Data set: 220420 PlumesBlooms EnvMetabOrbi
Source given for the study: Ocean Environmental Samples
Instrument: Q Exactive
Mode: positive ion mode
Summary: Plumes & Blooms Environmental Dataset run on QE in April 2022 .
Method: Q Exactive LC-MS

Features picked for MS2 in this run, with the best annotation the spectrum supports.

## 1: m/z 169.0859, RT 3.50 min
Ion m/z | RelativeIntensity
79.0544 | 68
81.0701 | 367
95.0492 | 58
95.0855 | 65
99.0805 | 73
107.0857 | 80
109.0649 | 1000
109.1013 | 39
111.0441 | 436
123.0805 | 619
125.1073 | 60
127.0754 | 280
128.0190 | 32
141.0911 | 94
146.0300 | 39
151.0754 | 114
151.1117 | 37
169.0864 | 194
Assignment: No confident match or formula.

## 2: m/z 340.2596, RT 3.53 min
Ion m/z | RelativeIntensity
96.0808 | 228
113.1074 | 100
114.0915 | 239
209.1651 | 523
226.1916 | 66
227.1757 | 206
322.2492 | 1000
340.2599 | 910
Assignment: Fragments: 322.2492 C18H32N3O2+, 209.1651 C12H21N2O+, 114.0915 C6H12NO+. The ion is C18H34N3O3+. Likely class: Lactams. Estimated probability 0.99.

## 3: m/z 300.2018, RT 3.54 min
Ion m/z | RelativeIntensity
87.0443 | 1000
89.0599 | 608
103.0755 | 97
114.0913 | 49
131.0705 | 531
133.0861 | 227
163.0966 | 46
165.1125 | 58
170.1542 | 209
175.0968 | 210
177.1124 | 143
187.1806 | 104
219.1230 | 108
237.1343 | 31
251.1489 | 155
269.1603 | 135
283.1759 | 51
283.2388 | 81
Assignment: The ion is C12H30NO7+. Likely class: Organooxygen compounds. Estimated probability 1.00.

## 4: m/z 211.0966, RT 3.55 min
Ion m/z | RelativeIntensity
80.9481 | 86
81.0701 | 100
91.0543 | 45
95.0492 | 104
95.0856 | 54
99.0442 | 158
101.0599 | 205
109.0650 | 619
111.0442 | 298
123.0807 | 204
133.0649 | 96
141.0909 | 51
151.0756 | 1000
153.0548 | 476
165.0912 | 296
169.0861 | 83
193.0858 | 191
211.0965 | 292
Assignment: Assigned ions: 153.0548 C8H9O3+, 151.0756 C9H11O2+, 109.0650 C7H9O+. C11H15O4+; most likely C11H14O4 as [M+H]+. No structure assigned. Estimated probability 0.95.

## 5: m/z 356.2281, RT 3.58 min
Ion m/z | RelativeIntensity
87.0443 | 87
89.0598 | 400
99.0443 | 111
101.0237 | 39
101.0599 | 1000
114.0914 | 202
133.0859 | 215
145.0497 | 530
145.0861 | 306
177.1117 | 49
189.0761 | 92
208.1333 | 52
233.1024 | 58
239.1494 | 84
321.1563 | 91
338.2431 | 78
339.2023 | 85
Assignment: The ion is C15H34NO8+. Likely class: Organooxygen compounds. Estimated probability 1.00.

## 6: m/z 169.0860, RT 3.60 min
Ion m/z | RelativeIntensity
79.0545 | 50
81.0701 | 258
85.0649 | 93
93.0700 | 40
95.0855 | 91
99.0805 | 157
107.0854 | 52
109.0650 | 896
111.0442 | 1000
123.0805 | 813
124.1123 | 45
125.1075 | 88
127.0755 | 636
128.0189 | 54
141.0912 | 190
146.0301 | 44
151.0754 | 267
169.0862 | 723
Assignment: Assigned ions: 111.0442 C6H7O2+, 109.0650 C7H9O+. The ion is C9H13O3+. Estimated probability 1.00.

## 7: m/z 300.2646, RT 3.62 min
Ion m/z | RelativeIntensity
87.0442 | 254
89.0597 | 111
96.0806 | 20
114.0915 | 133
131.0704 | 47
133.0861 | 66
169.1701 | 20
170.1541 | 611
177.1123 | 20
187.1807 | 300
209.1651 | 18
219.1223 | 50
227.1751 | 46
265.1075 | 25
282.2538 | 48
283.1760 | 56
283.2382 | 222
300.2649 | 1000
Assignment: Fragment formulas: 187.1807 C10H23N2O+, 170.1541 C10H20NO+, 87.0442 C4H7O2+. C16H34N3O2+; most likely C16H33N3O2 as [M+H]+. No structure assigned. Estimated probability 0.94.

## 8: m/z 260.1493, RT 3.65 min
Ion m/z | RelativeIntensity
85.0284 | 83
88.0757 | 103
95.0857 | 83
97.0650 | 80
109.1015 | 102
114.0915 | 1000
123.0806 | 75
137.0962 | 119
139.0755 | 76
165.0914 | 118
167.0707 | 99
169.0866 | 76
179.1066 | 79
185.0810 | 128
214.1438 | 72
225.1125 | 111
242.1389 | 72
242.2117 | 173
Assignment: C12H22NO5+; most likely C12H21NO5 as [M+H]+. No structure assigned. Estimated probability 0.86.

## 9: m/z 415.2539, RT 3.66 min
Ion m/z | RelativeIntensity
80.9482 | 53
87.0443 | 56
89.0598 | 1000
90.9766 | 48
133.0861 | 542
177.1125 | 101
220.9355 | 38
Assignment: Assigned ions: 177.1125 C8H17O4+, 133.0861 C6H13O3+, 89.0598 C4H9O2+. [M+H]+ of C18H38O10: Nonaethylene glycol, OCCOCCOCCOCCOCCOCCOCCOCCOCCO. Likely class: Organooxygen compounds. Estimated probability 0.91.
Candidates for C18H38O10 [M+H]+, with the chance of each: Nonaethylene glycol, OCCOCCOCCOCCOCCOCCOCCOCCOCCO, p=0.91 | none of these, p=0.09

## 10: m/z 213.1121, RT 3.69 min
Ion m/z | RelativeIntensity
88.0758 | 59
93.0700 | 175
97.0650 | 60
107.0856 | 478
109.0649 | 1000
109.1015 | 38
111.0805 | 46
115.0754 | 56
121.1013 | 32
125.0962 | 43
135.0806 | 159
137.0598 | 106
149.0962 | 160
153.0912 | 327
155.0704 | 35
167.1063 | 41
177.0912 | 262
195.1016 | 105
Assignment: Fragments: 177.0912 C11H13O2+, 153.0912 C9H13O2+, 149.0962 C10H13O+, 109.0649 C7H9O+, 107.0856 C8H11+, 93.0700 C7H9+. The ion is C11H17O4+. Estimated probability 1.00.

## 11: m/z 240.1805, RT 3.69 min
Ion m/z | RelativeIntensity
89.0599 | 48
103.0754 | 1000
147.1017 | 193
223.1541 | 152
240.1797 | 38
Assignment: [M+NH4]+ of C10H22O5: Tetraglyme, COCCOCCOCCOCCOC. Likely class: Organooxygen compounds. Estimated probability 0.97.
Candidates for C10H22O5 [M+NH4]+, with the chance of each: Tetraglyme, COCCOCCOCCOCCOC, p=0.97 | none of these, p=0.03

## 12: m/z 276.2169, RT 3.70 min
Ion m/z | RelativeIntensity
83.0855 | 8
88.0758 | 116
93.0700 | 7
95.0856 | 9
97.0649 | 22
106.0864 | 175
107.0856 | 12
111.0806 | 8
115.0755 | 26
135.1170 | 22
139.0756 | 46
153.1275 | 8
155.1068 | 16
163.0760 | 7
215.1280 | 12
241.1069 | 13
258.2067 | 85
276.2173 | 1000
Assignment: Fragments: 258.2067 C14H28NO3+, 139.0756 C8H11O2+, 106.0864 C4H12NO2+, 88.0758 C4H10NO+. C14H30NO4+; most likely C14H29NO4 as [M+H]+. No structure assigned. Likely class: Fatty Acyls. Estimated probability 0.95.

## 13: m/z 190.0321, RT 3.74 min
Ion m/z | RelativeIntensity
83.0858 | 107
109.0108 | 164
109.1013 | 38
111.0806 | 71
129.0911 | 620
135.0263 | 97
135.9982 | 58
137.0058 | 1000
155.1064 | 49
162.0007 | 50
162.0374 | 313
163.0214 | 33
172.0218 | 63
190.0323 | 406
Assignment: The ion is C10H8NOS+. Estimated probability 0.99.
Candidates for C10H9NO2S [M+H-H2O]+, with the chance of each: 2-(2-cyanoethylsulfanyl)benzoic acid, N#CCCSc1ccccc1C(=O)O, p=0.09 | 2-(1-cyanoethylsulfanyl)benzoic acid, CC(C#N)Sc1ccccc1C(=O)O, p=0.03 | none of these, p=0.88

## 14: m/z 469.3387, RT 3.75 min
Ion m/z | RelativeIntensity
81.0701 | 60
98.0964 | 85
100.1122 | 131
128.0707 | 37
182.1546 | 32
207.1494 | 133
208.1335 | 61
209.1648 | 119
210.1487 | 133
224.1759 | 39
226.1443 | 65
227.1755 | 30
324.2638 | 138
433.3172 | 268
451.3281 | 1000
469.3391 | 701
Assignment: C24H45N4O5+; most likely C24H44N4O5 as [M+H]+. No structure assigned. Likely class: Lactams. Estimated probability 0.96.

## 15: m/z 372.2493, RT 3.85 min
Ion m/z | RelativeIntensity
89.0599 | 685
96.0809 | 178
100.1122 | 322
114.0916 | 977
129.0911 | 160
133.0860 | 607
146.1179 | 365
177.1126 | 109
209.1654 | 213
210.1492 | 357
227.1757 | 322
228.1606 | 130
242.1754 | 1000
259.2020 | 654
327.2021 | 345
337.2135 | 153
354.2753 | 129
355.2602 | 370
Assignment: Assigned ions: 259.2020 C13H27N2O3+, 242.1754 C13H24NO3+, 227.1757 C12H23N2O2+, 210.1492 C12H20NO2+, 146.1179 C7H16NO2+, 114.0916 C6H12NO+. The ion is C18H34N3O5+. Estimated probability 0.98.

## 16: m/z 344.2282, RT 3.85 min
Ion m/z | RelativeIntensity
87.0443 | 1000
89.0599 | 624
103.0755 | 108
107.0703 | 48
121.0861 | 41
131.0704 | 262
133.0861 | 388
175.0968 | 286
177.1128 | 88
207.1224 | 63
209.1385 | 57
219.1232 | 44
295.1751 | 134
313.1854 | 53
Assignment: C14H34NO8+; most likely C14H30O8 as [M+NH4]+. No structure assigned. Likely class: Organooxygen compounds. Estimated probability 0.95.
Candidates for C14H30O8 [M+NH4]+, with the chance of each: heptaethylene glycol, OCCOCCOCCOCCOCCOCCOCCO, p=0.18 | COC(COCCOCCOCCOCCOCCO)OC (in silico), p=0.10 | none of these, p=0.72

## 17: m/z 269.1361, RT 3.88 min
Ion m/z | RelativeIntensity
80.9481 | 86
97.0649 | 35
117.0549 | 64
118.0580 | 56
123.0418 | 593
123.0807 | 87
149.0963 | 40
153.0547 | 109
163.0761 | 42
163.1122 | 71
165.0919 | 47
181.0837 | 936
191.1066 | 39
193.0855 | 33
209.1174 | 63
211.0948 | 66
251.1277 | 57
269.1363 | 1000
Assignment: Fragment formulas: 211.0948 C9H16NaO4+, 181.0837 C8H14NaO3+, 163.1122 C11H15O+, 123.0807 C8H11O+, 123.0418 C5H8NaO2+, 117.0549 C5H9O3+. C12H22NaO5+; most likely C12H22O5 as [M+Na]+. No structure assigned. Estimated probability 0.92.

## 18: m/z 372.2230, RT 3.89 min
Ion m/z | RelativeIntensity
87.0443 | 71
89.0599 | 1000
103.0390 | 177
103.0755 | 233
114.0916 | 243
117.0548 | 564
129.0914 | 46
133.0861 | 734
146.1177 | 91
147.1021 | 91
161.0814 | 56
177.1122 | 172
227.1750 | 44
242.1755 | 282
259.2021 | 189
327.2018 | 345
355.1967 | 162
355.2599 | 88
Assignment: The ion is C15H34NO9+. Likely class: Carboxylic acids and derivatives. Estimated probability 1.00.

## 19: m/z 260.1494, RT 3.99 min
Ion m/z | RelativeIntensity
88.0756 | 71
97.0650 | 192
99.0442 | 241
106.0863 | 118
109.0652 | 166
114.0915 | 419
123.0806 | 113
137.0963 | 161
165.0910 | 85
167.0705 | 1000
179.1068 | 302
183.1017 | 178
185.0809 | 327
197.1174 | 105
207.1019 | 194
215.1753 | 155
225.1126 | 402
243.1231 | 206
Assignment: The ion is C12H22NO5+. Estimated probability 1.00.

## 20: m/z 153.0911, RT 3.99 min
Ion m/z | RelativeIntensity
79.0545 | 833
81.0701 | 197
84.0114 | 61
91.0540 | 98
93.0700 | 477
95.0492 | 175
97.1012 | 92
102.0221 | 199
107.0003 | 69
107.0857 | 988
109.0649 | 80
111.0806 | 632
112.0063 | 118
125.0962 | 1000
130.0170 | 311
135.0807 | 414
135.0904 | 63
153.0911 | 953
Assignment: Fragments: 135.0807 C9H11O+, 125.0962 C8H13O+, 111.0806 C7H11O+, 107.0857 C8H11+, 93.0700 C7H9+, 79.0545 C6H7+. The ion is C9H13O2+. Possibly formed in the source. Estimated probability 1.00.

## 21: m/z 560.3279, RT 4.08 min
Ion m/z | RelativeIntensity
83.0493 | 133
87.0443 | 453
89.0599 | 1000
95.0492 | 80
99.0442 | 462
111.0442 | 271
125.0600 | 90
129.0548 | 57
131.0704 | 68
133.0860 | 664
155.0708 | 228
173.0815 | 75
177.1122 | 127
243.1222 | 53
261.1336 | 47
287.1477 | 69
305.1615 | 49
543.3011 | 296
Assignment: Fragments: 133.0860 C6H13O3+, 89.0599 C4H9O2+. C24H50NO13+; most likely C24H46O13 as [M+NH4]+. No structure assigned. Estimated probability 0.97.

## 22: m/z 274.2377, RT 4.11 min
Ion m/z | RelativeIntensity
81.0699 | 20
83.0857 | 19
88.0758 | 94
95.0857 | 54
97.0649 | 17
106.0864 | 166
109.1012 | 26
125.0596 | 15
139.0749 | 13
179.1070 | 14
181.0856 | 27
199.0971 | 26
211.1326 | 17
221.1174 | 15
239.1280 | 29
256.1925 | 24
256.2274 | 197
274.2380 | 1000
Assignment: Main product ions: 256.2274 C15H30NO2+, 106.0864 C4H12NO2+. The ion is C15H32NO3+. Estimated probability 1.00.

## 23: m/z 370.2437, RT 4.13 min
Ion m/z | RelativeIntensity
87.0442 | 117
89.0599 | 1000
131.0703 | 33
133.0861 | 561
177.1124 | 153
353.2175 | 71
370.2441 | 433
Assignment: C16H36NO8+; most likely C16H32O8 as [M+NH4]+. No structure assigned. Estimated probability 0.89.
Candidates, with the chance of each: 1,4,7,10,13,16,19,22-octaoxacyclotetracosane, C1COCCOCCOCCOCCOCCOCCOCCO1 as [M+NH4]+, p=0.35 | NCCOCCOCCOCCOCCOCCOCCOCCO as [M+H]+, p=0.04 | none of these, p=0.61

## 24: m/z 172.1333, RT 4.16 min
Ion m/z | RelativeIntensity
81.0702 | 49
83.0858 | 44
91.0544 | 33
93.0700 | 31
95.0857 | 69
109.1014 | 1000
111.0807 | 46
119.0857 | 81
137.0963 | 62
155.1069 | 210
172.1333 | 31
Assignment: Main product ions: 155.1069 C9H15O2+, 137.0963 C9H13O+, 119.0857 C9H11+, 109.1014 C8H13+, 95.0857 C7H11+, 81.0702 C6H9+. The ion is C9H18NO2+. Estimated probability 1.00.

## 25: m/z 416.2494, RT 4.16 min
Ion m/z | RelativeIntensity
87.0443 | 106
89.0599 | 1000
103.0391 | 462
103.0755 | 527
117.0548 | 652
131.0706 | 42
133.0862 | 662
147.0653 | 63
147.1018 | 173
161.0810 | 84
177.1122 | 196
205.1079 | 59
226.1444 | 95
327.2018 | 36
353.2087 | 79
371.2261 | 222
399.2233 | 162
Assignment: Fragments: 133.0862 C6H13O3+, 117.0548 C5H9O3+, 89.0599 C4H9O2+. C17H38NO10+; most likely C17H34O10 as [M+NH4]+. No structure assigned. Estimated probability 0.96.

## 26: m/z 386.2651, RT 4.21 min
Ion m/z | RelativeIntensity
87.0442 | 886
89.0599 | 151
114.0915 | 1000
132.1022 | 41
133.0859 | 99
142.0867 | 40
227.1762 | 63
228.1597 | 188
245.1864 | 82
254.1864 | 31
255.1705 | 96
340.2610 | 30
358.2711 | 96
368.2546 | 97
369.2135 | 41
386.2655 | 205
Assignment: Fragment formulas: 114.0915 C6H12NO+, 87.0442 C4H7O2+. C19H36N3O5+; most likely C19H35N3O5 as [M+H]+. No structure assigned. Estimated probability 0.95.
Candidates for C19H35N3O5 [M+H]+, with the chance of each: O=CNCCCCCC(=O)NCCCCCC(=O)NCCCCCC(=O)O (in silico), p=0.12 | none of these, p=0.88

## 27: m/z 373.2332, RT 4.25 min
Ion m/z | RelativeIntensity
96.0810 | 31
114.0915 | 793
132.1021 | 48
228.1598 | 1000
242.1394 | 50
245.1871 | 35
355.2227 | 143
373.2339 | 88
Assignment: C18H33N2O6+; most likely C18H32N2O6 as [M+H]+. No structure assigned. Estimated probability 1.00.
Candidates for C18H32N2O6 [M+H]+, with the chance of each: O=C(O)CCCCCNC(=O)CCCCCNC(=O)CCCCC(=O)O (in silico), p=0.16 | O=C(O)CCCCCNC(=O)CCCCC(=O)NCCCCCC(=O)O, p=0.05 | none of these, p=0.79

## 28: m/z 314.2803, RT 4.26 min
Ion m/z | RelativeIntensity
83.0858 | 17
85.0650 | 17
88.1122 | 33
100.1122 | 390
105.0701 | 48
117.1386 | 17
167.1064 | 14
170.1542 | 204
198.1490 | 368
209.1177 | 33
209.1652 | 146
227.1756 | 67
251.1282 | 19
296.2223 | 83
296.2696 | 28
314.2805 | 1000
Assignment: C17H36N3O2+; most likely C17H35N3O2 as [M+H]+. No structure assigned. Estimated probability 0.96.
Candidates for C17H35N3O2 [M+H]+, with the chance of each: CCCCCNC(=O)CCCCC(=O)NCCCCCCN (in silico), p=0.20 | none of these, p=0.80

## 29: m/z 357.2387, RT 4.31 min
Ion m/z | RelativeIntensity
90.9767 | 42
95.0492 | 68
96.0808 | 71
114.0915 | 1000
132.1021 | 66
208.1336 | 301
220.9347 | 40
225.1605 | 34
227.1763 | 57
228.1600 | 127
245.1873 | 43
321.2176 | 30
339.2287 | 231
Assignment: C18H33N2O5+; most likely C18H32N2O5 as [M+H]+. No structure assigned. Likely class: Fatty Acyls. Estimated probability 0.93.
Candidates for C18H32N2O5 [M+H]+, with the chance of each: CC(=O)CCCC(=O)NCCCCCC(=O)NCCCCCC(=O)O (in silico), p=0.19 | none of these, p=0.81
